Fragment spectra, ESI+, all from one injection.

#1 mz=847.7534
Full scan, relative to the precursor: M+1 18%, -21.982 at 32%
81.0707  23.0% <C6H9+>
83.0864  13.1% <C6H11+>
95.0865  26.8% <C7H11+>
109.1016  13.2% <C8H13+>
121.1023  9.9% <C9H13+>
123.1179  10.9% <C9H15+>
135.1176  11.6% <C10H15+>
233.1911  9.8% <C16H25O+>
234.1944  8.9%
265.2531  8.6%
525.4795  8.7%
546.4626  11.8%
547.4677  30.9%
548.4740  32.5% <C34H62NO4+>
572.4767  15.3%
573.4814  37.7% <C36H63NO4+•>
574.4879  46.8% <C36H64NO4+>
576.5066  14.3%
577.5192  27.9% <C32H69N2O6+>
578.5241  87.9%
579.5277  100.0%
580.5314  79.7%
Annotation: Composition C52H99N2O6+; not identified further. This ion alone may not settle the call. It comes off at 16.4 min. CE 25.

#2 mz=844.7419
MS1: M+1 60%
81.0708  8.7% <C6H9+>
83.0865  5.4% <C6H11+>
95.0864  10.0% <C7H11+>
97.1022  4.4% <C7H13+>
109.1020  6.3% <C8H13+>
121.1019  4.4% <C9H13+>
123.1176  4.8% <C9H15+>
135.1175  4.9% <C10H15+>
215.1805  4.2% <C16H23+>
233.1910  9.9% <C16H25O+>
239.2380  4.9% <C16H31O+>
265.2537  6.2% <C18H33O+>
313.2748  6.6%
339.2909  4.3% <C21H39O3+>
523.4747  7.5% <C33H63O4+>
545.4580  20.3%
571.4744  30.2%
577.5212  100.0%
Annotation: Lipid: TG 50:4 (C53H94O6, [M+NH4]+). It comes off at 16.4 min. CE 25.

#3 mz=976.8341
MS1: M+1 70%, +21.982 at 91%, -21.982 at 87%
79.0552  42.5% <C6H7+>
81.0708  100.0% <C6H9+>
83.0865  39.5% <C6H11+>
91.0551  47.1% <C7H7+>
93.0709  59.1% <C7H9+>
95.0865  93.5% <C7H11+>
105.0710  43.5% <C8H9+>
107.0864  38.8% <C8H11+>
109.1020  49.8% <C8H13+>
119.0866  33.7% <C9H11+>
121.1020  31.0% <C9H13+>
123.1177  30.8% <C9H15+>
147.1176  30.2% <C11H15+>
625.5186  30.4%
626.5268  73.6%
627.5268  37.5% <C40H69NO4+•>
629.5454  35.1% <C40H71NO4+•>
630.5452  34.7%
652.5383  44.8%
653.5386  32.5%
678.5522  43.9% <C44H72NO4+>
679.5591  53.7% <C44H73NO4+•>
Annotation: Composition C63H110NO6+; not identified further. Class: Glycerolipids. It comes off at 16.4 min. CE 25.

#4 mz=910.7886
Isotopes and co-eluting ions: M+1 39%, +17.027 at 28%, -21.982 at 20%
80.9487  38.9%
81.0708  46.9% <C6H9+>
83.0865  19.0% <C6H11+>
93.0707  19.3% <C7H9+>
95.0864  44.8% <C7H11+>
97.1020  16.1% <C7H13+>
107.0865  16.9% <C8H11+>
109.1019  28.5% <C8H13+>
121.1019  28.6% <C9H13+>
123.1177  17.4% <C9H15+>
135.1174  24.7% <C10H15+>
561.4905  15.9% <C36H65O4+>
575.5070  17.2% <C37H67O4+>
587.5054  62.6%
589.5218  38.0% <C38H69O4+>
601.5230  24.5% <C39H69O4+>
611.5059  58.4%
613.5218  80.1% <C40H69O4+>
615.5373  29.7%
625.5219  69.4% <C41H69O4+>
627.5392  16.3% <C41H71O4+>
852.7160  100.0% <C54H94NO6+ loss of C4H10>
Annotation: Composition C58H104NO6+; not identified further. Class: Glycerolipids. It comes off at 16.4 min. CE 25.

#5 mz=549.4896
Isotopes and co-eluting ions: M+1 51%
81.0708  13.5% <C6H9+>
83.0865  10.2% <C6H11+>
85.1021  6.6% <C6H13+>
93.0708  2.0% <C7H9+>
95.0864  17.2% <C7H11+>
97.1020  8.7% <C7H13+>
107.0865  1.9% <C8H11+>
109.1020  9.8% <C8H13+>
111.1177  3.8% <C8H15+>
121.1019  6.7% <C9H13+>
123.1176  7.3% <C9H15+>
135.1176  6.7% <C10H15+>
137.1331  4.4% <C10H17+>
149.1330  3.0% <C11H17+>
151.1489  1.4% <C11H19+>
163.1486  1.3% <C12H19+>
211.2064  2.2% <C14H27O+>
219.2114  2.7%
237.2222  6.2%
239.2380  5.4% <C16H31O+>
265.2539  1.7% <C18H33O+>
549.4894  100.0% <C35H65O4+ (precursor)>
Annotation: Ion C35H65O4+, likely [M+H-H2O]+ of C35H66O5; structure open. Class: Glycerolipids. It comes off at 16.5 min. CE 25.

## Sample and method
Species: Mus musculus
Instrument: Thermo Q Exactive Plus Orbitrap
Study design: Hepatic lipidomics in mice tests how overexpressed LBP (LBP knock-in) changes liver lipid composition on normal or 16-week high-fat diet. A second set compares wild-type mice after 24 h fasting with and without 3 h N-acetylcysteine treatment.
Sample metadata: time: 16 weeks; treatment: high-fat diet; genotype: LBP overexpression knock-in (LBP KI/KI); method: positive mode, reversed phase C18; material: liver
Project: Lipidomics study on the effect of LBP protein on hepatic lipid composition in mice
